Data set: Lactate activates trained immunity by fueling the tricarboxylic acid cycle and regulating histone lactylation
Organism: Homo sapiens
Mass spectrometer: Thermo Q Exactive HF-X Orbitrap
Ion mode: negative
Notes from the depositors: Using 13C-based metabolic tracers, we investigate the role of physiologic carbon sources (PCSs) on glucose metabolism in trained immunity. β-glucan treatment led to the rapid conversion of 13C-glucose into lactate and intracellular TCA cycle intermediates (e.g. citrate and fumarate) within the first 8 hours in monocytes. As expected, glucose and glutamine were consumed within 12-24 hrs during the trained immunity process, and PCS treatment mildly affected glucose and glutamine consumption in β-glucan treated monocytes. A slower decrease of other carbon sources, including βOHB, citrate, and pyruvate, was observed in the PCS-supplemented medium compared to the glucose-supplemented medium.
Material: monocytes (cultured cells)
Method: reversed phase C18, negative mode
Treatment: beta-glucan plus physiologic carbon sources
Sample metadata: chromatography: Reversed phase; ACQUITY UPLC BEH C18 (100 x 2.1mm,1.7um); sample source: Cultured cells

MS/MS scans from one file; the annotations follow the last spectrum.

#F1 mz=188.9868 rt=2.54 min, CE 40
(79.958 | 694) | (80.966 | 273) | (85.957 | 218) | (100.954 | 288) | (109.030 | 10000) (C6H5O2- (SO3 lost)) | (140.910 | 227) | (145.041 | 1174) | (168.909 | 216) | (188.987 | 3015) (C6H5O5S- (precursor))
#F2 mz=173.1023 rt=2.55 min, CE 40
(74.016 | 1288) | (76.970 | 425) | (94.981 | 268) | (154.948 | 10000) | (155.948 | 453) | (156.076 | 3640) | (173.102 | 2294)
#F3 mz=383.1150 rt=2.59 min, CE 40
(74.991 | 329) | (86.991 | 301) | (134.048 | 10000) (C5H4N5- deprotonated adenine) | (188.039 | 301) | (248.061 | 284) | (383.116 | 1588) (C14H19N6O5S- (precursor))
#F4 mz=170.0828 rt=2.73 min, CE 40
(57.035 | 1567) (C3H5O-) | (60.056 | 1465) | (90.034 | 1381) | (108.082 | 9980) (C7H10N- (CH2O3 lost)) | (126.093 | 10000) (C7H12NO- (CO2 lost)) | (126.882 | 1698) | (127.077 | 1744) (C7H11O2- (HNCO lost)) | (150.879 | 1437) | (170.083 | 3264) (C8H12NO3- (precursor))
#F5 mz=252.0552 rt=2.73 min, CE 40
(79.958 | 4607) | (80.965 | 10000) (HO3S-) | (106.981 | 531) (C2H3O3S-) | (112.041 | 830) (C5H6NO2-) | (150.024 | 2893) (C4H8NO3S-) | (192.034 | 392) | (210.045 | 215) | (220.029 | 6685) (C7H10NO5S- (CH4O lost)) | (252.055 | 4182) (C8H14NO6S- (precursor))
#F6 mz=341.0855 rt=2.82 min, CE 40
(64.970 | 145) (HO2S-) | (67.066 | 165) | (70.030 | 209) (C3H4NO-) | (71.050 | 349) (C4H7O-) | (87.056 | 175) (C3H7N2O-) | (95.935 | 1351) | (96.943 | 461) (HO2S2-) | (115.051 | 293) (C4H7N2O2-) | (116.072 | 138) (C5H10NO2-) | (122.958 | 258) (C2H3O2S2-) | (139.985 | 570) (C2H6NO2S2-) | (146.083 | 1547) (C6H12NO3-) | (181.088 | 151) (C10H13O3-) | (211.022 | 233) (C5H11N2O3S2-) | (217.120 | 145) (C9H17N2O4-) | (224.862 | 316) | (239.017 | 417) (C6H11N2O4S2-) | (263.183 | 147) | (268.216 | 153) | (341.086 | 10000) (C11H21N2O6S2- (precursor))
#F7 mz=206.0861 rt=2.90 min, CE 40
(54.045 | 83) | (79.958 | 2969) | (80.965 | 147) (HO3S-) | (87.914 | 72) | (106.981 | 132) (C2H3O3S- (C6H13N lost)) | (150.023 | 258) (C4H8NO3S- (C4H8 lost)) | (206.086 | 10000) (C8H16NO3S- (precursor))
#F8 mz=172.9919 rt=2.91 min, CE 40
(79.958 | 1261) | (93.035 | 10000) (C6H5O- (piece *Oc1ccccc1)) | (94.038 | 252) | (154.948 | 998) | (172.992 | 5444) (C6H5O4S- (precursor))
#F9 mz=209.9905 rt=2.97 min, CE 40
(80.965 | 10000) (HO3S-) | (102.002 | 315) | (121.992 | 340) | (128.018 | 686) (C5H6NOS- (H2O3S lost)) | (133.992 | 855) (C3H4NO3S- (C2H4OS lost)) | (151.076 | 800) | (166.099 | 1731) | (209.991 | 4221) (C5H8NO4S2- (precursor))
#F10 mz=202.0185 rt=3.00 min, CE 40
(66.035 | 309) | (79.958 | 569) | (80.965 | 1079) (HO3S-) | (94.030 | 10000) (C5H4NO-) | (106.981 | 441) (C2H3O3S- (C5H5NO lost)) | (202.019 | 6152) (C7H8NO4S- (precursor))
#F11 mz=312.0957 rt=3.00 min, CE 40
(97.961 | 541) | (134.048 | 10000) (C5H4N5-) | (208.978 | 561) | (265.060 | 551) (C10H9N4O5- (CH5NO lost))
#F12 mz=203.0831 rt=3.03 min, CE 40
(72.009 | 1935) (C2H2NO2-) | (74.025 | 3857) (C2H4NO2- glycinate) | (79.958 | 209) | (80.965 | 510) | (94.030 | 2455) | (95.033 | 2285) | (116.051 | 10000) (C8H6N- (piece *c1c[nH]c2ccccc12)) | (117.054 | 215) | (130.066 | 240) (C9H8N- (piece *Cc1c[nH]c2ccccc12)) | (142.067 | 2771) (C10H8N- (CH3NO2 lost)) | (159.093 | 1952) (C10H11N2- (CO2 lost)) | (186.057 | 329) (C11H8NO2- (NH3 lost)) | (203.083 | 7188) (C11H11N2O2- (precursor))
#F13 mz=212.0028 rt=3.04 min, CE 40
(79.958 | 10000) | (80.965 | 6406) (HO3S-) | (92.051 | 544) (C6H6N-) | (132.046 | 2795) (C8H6NO- (piece *Oc1c[nH]c2ccccc12)) | (212.003 | 7715) (C8H6NO4S- (precursor))
#F14 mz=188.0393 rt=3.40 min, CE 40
(79.958 | 4382) | (80.051 | 825) (C5H6N-) | (80.965 | 1306) (HO3S-) | (99.926 | 135) | (106.981 | 1882) (C2H3O3S- (C5H7N lost)) | (141.869 | 278) | (159.879 | 290) | (159.894 | 103) | (188.039 | 10000) (C7H10NO3S- (precursor))
#F15 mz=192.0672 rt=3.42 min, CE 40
(74.025 | 10000) (C2H4NO2-) | (124.008 | 206) | (192.067 | 271) (C10H10NO3- (precursor))
#F16 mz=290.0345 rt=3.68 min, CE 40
(79.957 | 1949) | (80.965 | 10000) (HO3S-) | (85.030 | 261) | (106.981 | 872) (C2H3O3S-) | (121.992 | 1194) (C2H4NO3S-) | (124.008 | 437) (C2H6NO3S-) | (136.041 | 417) (C7H6NO2-) | (154.187 | 212) | (164.035 | 220) | (165.044 | 268) | (247.016 | 917) | (290.035 | 8652) (C10H12NO7S- (precursor))
#F17 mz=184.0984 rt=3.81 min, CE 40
(50.903 | 386) | (57.035 | 1002) (C3H5O-) | (66.035 | 2229) (C4H4N-) | (82.066 | 7695) (C5H8N-) | (84.082 | 5435) (C5H10N-) | (122.098 | 6875) (C8H12N- (CH2O3 lost)) | (128.072 | 1008) (C6H10NO2- (C3H4O lost)) | (140.109 | 10000) (C8H14NO- (CO2 lost)) | (184.098 | 3303) (C9H14NO3- (precursor))
#F18 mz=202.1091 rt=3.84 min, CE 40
(55.005 | 284) | (112.973 | 353) | (130.088 | 2637) (C6H12NO2- (C3H4O2 lost)) | (139.100 | 309) | (140.109 | 402) (C8H14NO- (CH2O3 lost)) | (158.119 | 2109) (C8H16NO2- (CO2 lost)) | (184.100 | 351) | (194.830 | 340) | (202.109 | 10000) (C9H16NO4- (precursor))
#F19 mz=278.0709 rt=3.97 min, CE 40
(79.958 | 3972) | (80.965 | 10000) (HO3S-) | (106.981 | 342) | (138.056 | 265) | (164.072 | 200) | (218.049 | 798) (C8H12NO4S- (C2H4O2 lost)) | (246.044 | 749) (C9H12NO5S- (CH4O lost)) | (278.071 | 6646) (C10H16NO6S- (precursor))
#F20 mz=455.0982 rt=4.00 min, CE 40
(78.959 | 8730) (O3P- metaphosphate) | (96.970 | 10000) (H2O4P- dihydrogen phosphate) | (138.981 | 564) | (199.002 | 1035) | (212.084 | 785) | (213.018 | 1327) | (241.074 | 657) | (255.089 | 751) | (455.099 | 2690) (C17H20N4O9P- (precursor))
#F21 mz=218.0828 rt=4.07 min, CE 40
(58.064 | 211) | (70.030 | 284) | (82.030 | 1024) (C4H4NO-) | (83.038 | 304) | (91.056 | 1038) (C7H7-) | (95.936 | 200) | (118.067 | 10000) (C8H8N-) | (156.082 | 611) (C11H10N- (CH2O3 lost)) | (174.093 | 661) (C11H12NO- (CO2 lost)) | (218.083 | 770) (C12H12NO3- (precursor))
#F22 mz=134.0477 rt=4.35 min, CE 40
(83.072 | 282) | (92.026 | 1284) (C4H2N3- (CH2N2 lost)) | (107.037 | 3579) (C4H3N4- (HCN lost)) | (120.029 | 271) | (134.048 | 10000) (C5H4N5- (precursor))
#F23 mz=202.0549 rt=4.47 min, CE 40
(79.958 | 5049) | (80.965 | 2008) (HO3S-) | (94.066 | 1394) (C6H8N-) | (106.981 | 1765) (C2H3O3S- (C6H9N lost)) | (202.055 | 10000) (C8H12NO3S- (precursor))
#F24 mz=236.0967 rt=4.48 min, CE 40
(79.958 | 7373) | (80.965 | 3435) (HO3S-) | (108.997 | 155) | (124.008 | 807) (C2H6NO3S-) | (136.008 | 2000) (C3H6NO3S-) | (158.894 | 251) | (165.011 | 315) | (206.086 | 473) (C8H16NO3S- (CH2O lost)) | (236.097 | 10000) (C9H18NO4S- (precursor))
#F25 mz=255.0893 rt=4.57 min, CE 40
(93.944 | 54) | (169.077 | 70) (C11H9N2- (C2H2N2O2 lost)) | (180.105 | 65) | (184.089 | 88) (C11H10N3- (C2HNO2 lost)) | (197.060 | 542) | (208.974 | 79) | (208.983 | 62) | (211.099 | 78) (C12H11N4- (CO2 lost)) | (212.083 | 746) (C12H10N3O- (HNCO lost)) | (229.050 | 75) | (240.066 | 1015) | (240.871 | 65) | (255.089 | 10000) (C13H11N4O2- (precursor))

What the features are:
F1 (188.9868): Ion C6H5O5S-, likely [M-H]- of C6H6O5S; structure open. Estimated probability 0.98.
Chance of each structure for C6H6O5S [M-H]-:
33% Pyrocatechol sulfate, O=S(=O)(O)Oc1ccccc1O
5% Quinol sulfate, O=S(=O)(O)Oc1ccc(O)cc1
62% not listed
F2 (173.1023): Unassigned.
F3 (383.1150): C14H20N6O5S, seen as [M-H]-; assigned to S-adenosylhomocysteine, Nc1ncnc2c1ncn2C1OC(CSCCC(N)C(=O)O)C(O)C1O.
Chance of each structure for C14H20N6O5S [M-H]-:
95% S-adenosylhomocysteine, Nc1ncnc2c1ncn2C1OC(CSCCC(N)C(=O)O)C(O)C1O
5% not listed
F4 (170.0828): Ion C8H12NO3-, likely [M-H]- of C8H13NO3; structure open. Estimated probability 0.96.
Chance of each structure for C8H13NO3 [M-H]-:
13% 2-cyclohexyl-2-hydroxyiminoacetic acid, O=C(O)C(=NO)C1CCCCC1
87% not listed
F5 (252.0552): Ion C8H14NO6S-, likely [M-H]- of C8H15NO6S; structure open. Estimated probability 0.99.
Chance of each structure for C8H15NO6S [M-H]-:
10% COC(=O)C(C)N(CCS(=O)(=O)O)C(C)=O (in silico)
3% COC(=O)C(C)N(C(C)=O)C(C)S(=O)(=O)O (in silico)
87% not listed
F6 (341.0855): Ion C11H21N2O6S2-, likely [M-H]- of C11H22N2O6S2; structure open. Estimated probability 0.95.
Chance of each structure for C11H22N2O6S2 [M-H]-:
12% CC(C)(CO)C(O)C(=O)NCCC(=O)NCCS(=O)(=O)S (in silico)
88% not listed
F7 (206.0861): Ion C8H16NO3S-, likely [M-H]- of C8H17NO3S; structure open. Estimated probability 1.00.
Chance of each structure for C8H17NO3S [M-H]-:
18% CHES, O=S(=O)(O)CCNC1CCCCC1
5% C=CCCCN(C)CCS(=O)(=O)O (in silico)
77% not listed
F8 (172.9919): C6H6O4S, seen as [M-H]-; assigned to Phenylsulfate, O=S(=O)(O)Oc1ccccc1. Estimated probability 0.91.
Chance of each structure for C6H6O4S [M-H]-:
91% Phenylsulfate, O=S(=O)(O)Oc1ccccc1
9% not listed
F9 (209.9905): Ion C5H8NO4S2-, likely [M-H]- of C5H9NO4S2; structure open. Estimated probability 0.97.
F10 (202.0185): Ion C7H8NO4S-, likely [M-H]- of C7H9NO4S; structure open.
F11 (312.0957): The ion is C11H14N5O6-. Estimated probability 0.92.
F12 (203.0831): [M-H]-, C11H12N2O2, NC(Cc1c[nH]c2ccccc12)C(=O)O, Tryptophan [level 2]
F13 (212.0028): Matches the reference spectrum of Indoxyl sulfate. Formula C8H7NO4S, ion [M-H]-, structure O=S(=O)(O)Oc1c[nH]c2ccccc12.
F14 (188.0393): Ion C7H10NO3S-, likely [M-H]- of C7H11NO3S; structure open.
Chance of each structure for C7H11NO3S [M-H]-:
23% O=S(=O)(O)CCN1C=CC=CC1
77% not listed
F15 (192.0672): The ion is C10H10NO3-.
F16 (290.0345): Ion C10H12NO7S-, likely [M-H]- of C10H13NO7S; structure open.
F17 (184.0984): Ion C9H14NO3-, likely [M-H]- of C9H15NO3; structure open.
Chance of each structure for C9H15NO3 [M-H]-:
19% 6-methyl-3-(2-methylpropyl)morpholine-2,5-dione, CC(C)CC1NC(=O)C(C)OC1=O
17% 4-methyl-2-(prop-2-enoylamino)pentanoic acid, C=CC(=O)NC(CC(C)C)C(=O)O
8% CC(C)CC1=NOC(C)(C(=O)O)C1
4% 5-acetyl-4-butyl-1,3-oxazolidin-2-one, CCCCC1NC(=O)OC1C(C)=O
4% 3-butyl-5-methyl-4H-1,2-oxazole-5-carboxylic acid, CCCCC1=NOC(C)(C(=O)O)C1
48% not listed
F18 (202.1091): Ion C9H16NO4-, likely [M-H]- of C9H17NO4; structure open.
Chance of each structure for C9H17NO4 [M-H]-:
23% N-Lactoyl-leucine (N-Lac-Leu), CC(C)CC(NC(=O)C(C)O)C(=O)O
4% N-Lactoyl-isoleucine (N-Lac-Ile), CCC(C)C(NC(=O)C(C)O)C(=O)O (in silico)
73% not listed
F19 (278.0709): Ion C10H16NO6S-, likely [M-H]- of C10H17NO6S; structure open.
F20 (455.0982): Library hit: flavin mononucleotide; C17H21N4O9P; [M-H]-; Cc1cc2nc3c(=O)[nH]c(=O)nc-3n(CC(O)C(O)C(O)COP(=O)(O)O)c2cc1C.
F21 (218.0828): Ion C12H12NO3-, likely [M-H]- of C12H13NO3; structure open.
Chance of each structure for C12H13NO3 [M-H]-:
17% 3-phenyl-2-(prop-2-enoylamino)propanoic acid, C=CC(=O)NC(Cc1ccccc1)C(=O)O
83% not listed
F22 (134.0477): The ion is C5H4N5-.
F23 (202.0549): The ion is C8H12NO3S-.
F24 (236.0967): Ion C9H18NO4S-, likely [M-H]- of C9H19NO4S; structure open. Class: Organic sulfonic acids and derivatives. Estimated probability 0.87.
F25 (255.0893): The ion is C13H11N4O2-. Estimated probability 1.00.
